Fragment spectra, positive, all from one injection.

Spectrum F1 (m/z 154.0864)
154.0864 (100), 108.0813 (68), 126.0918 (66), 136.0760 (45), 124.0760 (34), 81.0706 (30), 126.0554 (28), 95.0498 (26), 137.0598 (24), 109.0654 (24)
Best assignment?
Best ion formula, uncertain: C8H12NO2+. Estimated probability 0.77. Retention 5.5 min.
Peak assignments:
  81.0706: C6H9+ (C2H3NO2 lost)
  95.0498: C6H7O+ (C2H5NO lost)
  108.0813: C7H10N+ (CH2O2 lost)
  109.0654: C7H9O+ (CH3NO lost)
  124.0760: C7H10NO+ (CH2O lost)
  126.0554: C6H8NO2+ (C2H4 lost)
  126.0918: C7H12NO+ (CO lost)
  136.0760: C8H10NO+ (H2O lost)
  137.0598: C8H9O2+ (NH3 lost)
  154.0864: precursor

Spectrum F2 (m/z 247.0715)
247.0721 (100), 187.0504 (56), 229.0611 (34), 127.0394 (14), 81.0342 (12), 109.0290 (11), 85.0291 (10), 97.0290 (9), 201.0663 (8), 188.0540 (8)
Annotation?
Ion formula C12H11N2O4+; adduct and structure open. Estimated probability 0.98. Retention 5.5 min.
Peak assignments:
  81.0342: C5H5O+ (C7H6N2O3 lost)
  85.0291: C4H5O2+ (C8H6N2O2 lost)
  97.0290: C5H5O2+ (C7H6N2O2 lost)
  109.0290: C6H5O2+ (C6H6N2O2 lost)
  127.0394: C6H7O3+ (C6H4N2O lost)
  187.0504: C10H7N2O2+ (C2H4O2 lost)
  201.0663: C11H9N2O2+ (CH2O2 lost)
  229.0611: C12H9N2O3+ (H2O lost)
  247.0721: precursor

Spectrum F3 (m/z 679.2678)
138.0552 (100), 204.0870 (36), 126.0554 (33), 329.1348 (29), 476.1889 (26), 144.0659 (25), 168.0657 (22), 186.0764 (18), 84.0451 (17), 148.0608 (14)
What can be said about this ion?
[M+H]+ of C27H42N4O16. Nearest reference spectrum (NAG)(anNAM)-Ae, C1(O)C(O)C(CO)OC(OC2C3COC(O3)C(NC(C)=O)C2OC(C)C(=O)NC(C)C(=O)NC(CCC(=O)O)C(=O)O)C1NC(C)=O; the fit is partial, so an isomer is as likely. Retention 5.5 min.
Peak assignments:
  84.0451: C4H6NO+
  126.0554: C6H8NO2+
  138.0552: C7H8NO2+
  144.0659: C6H10NO3+
  148.0608: C5H10NO4+
  168.0657: C8H10NO3+
  186.0764: C8H12NO4+
  204.0870: C8H14NO5+

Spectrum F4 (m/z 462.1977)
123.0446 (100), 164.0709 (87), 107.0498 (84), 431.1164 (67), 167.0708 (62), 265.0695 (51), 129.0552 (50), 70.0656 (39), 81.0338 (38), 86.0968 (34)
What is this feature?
Ion formula C20H32NO11+; adduct and structure open. This ion alone may not settle the call. Estimated probability 0.93. Retention 5.5 min.
Peak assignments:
  70.0656: C4H8N+
  81.0338: C5H5O+
  86.0968: C5H12N+
  107.0498: C7H7O+
  123.0446: C7H7O2+
  129.0552: C6H9O3+
  164.0709: C9H10NO2+
  167.0708: C9H11O3+

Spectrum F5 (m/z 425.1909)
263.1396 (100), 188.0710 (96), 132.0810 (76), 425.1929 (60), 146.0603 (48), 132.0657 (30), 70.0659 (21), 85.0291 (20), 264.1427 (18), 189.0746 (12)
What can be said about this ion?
Ion C20H29N2O8+, likely [M+H]+ of C20H28N2O8; structure open. Estimated probability 0.99. Retention 5.5 min.
Peak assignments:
  70.0659: C4H8N+
  85.0291: C4H5O2+
  132.0657: C5H10NO3+
  132.0810: C9H10N+
  146.0603: C9H8NO+
  188.0710: C11H10NO2+
  263.1396: C14H19N2O3+ (C6H10O5 lost)
  425.1929: precursor
Structure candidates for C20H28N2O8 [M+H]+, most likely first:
  CC(CNC(Cc1c[nH]c2ccccc12)C(=O)O)OC1OC(CO)C(O)C(O)C1O (in silico) (0.08)
  CC(COC1OC(CO)C(O)C(O)C1O)NC(Cc1c[nH]c2ccccc12)C(=O)O (in silico) (0.05)
  not listed (0.87)

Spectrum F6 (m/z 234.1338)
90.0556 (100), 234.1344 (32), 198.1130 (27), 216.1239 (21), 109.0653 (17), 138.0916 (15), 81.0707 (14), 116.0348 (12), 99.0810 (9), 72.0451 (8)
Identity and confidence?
Ion formula C10H20NO5+; adduct and structure open. Estimated probability 1.00. Retention 5.5 min.
Peak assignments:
  72.0451: C3H6NO+ (C7H14O4 lost)
  81.0707: C6H9+ (C4H11NO5 lost)
  90.0556: C3H8NO2+ (C7H12O3 lost)
  99.0810: C6H11O+ (C4H9NO4 lost)
  109.0653: C7H9O+ (C3H11NO4 lost)
  116.0348: C4H6NO3+ (C6H14O2 lost)
  138.0916: C8H12NO+ (C2H8O4 lost)
  198.1130: C10H16NO3+ (2 H2O lost)
  216.1239: C10H18NO4+ (H2O lost)
  234.1344: precursor

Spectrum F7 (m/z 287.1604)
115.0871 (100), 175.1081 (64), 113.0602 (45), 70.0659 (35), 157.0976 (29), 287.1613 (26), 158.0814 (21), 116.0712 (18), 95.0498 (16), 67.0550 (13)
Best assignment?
Ion C13H23N2O5+, likely [M+H]+ of C13H22N2O5; structure open. Estimated probability 0.96. Retention 5.5 min.
Peak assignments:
  67.0550: C5H7+
  70.0659: C4H8N+
  95.0498: C6H7O+ (C7H16N2O4 lost)
  113.0602: C6H9O2+ (C7H14N2O3 lost)
  115.0871: C5H11N2O+ (C8H12O4 lost)
  116.0712: C5H10NO2+ (C8H13NO3 lost)
  157.0976: C7H13N2O2+ (C6H10O3 lost)
  158.0814: C7H12NO3+ (C6H11NO2 lost)
  175.1081: C7H15N2O3+ (C6H8O2 lost)
  287.1613: precursor
Structure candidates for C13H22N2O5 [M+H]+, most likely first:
  CC(=O)NC(CCCNC(=O)C=C(C)CCO)C(=O)O (in silico) (0.16)
  CC(=O)CCCC(=O)NCCCC(NC(C)=O)C(=O)O (in silico) (0.03)
  not listed (0.81)

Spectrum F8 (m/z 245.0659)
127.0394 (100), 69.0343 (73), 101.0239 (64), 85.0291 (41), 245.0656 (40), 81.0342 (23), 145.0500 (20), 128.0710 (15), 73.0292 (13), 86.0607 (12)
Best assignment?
Ion formula C10H13O7+; adduct and structure open. Estimated probability 0.99. Retention 5.5 min.
Peak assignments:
  69.0343: C4H5O+ (C6H8O6 lost)
  73.0292: C3H5O2+ (C7H8O5 lost)
  81.0342: C5H5O+ (C5H8O6 lost)
  85.0291: C4H5O2+ (C6H8O5 lost)
  101.0239: C4H5O3+ (C6H8O4 lost)
  127.0394: C6H7O3+ (C4H6O4 lost)
  145.0500: C6H9O4+ (C4H4O3 lost)
  245.0656: precursor
Structure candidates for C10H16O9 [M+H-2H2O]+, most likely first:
  O=C(O)CCC(=O)OCC1OC(O)C(O)C(O)C1O (0.16)
  not listed (0.84)

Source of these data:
Source: Cyrtopodium glutiniferum
MS platform: Q Exactive Plus
Study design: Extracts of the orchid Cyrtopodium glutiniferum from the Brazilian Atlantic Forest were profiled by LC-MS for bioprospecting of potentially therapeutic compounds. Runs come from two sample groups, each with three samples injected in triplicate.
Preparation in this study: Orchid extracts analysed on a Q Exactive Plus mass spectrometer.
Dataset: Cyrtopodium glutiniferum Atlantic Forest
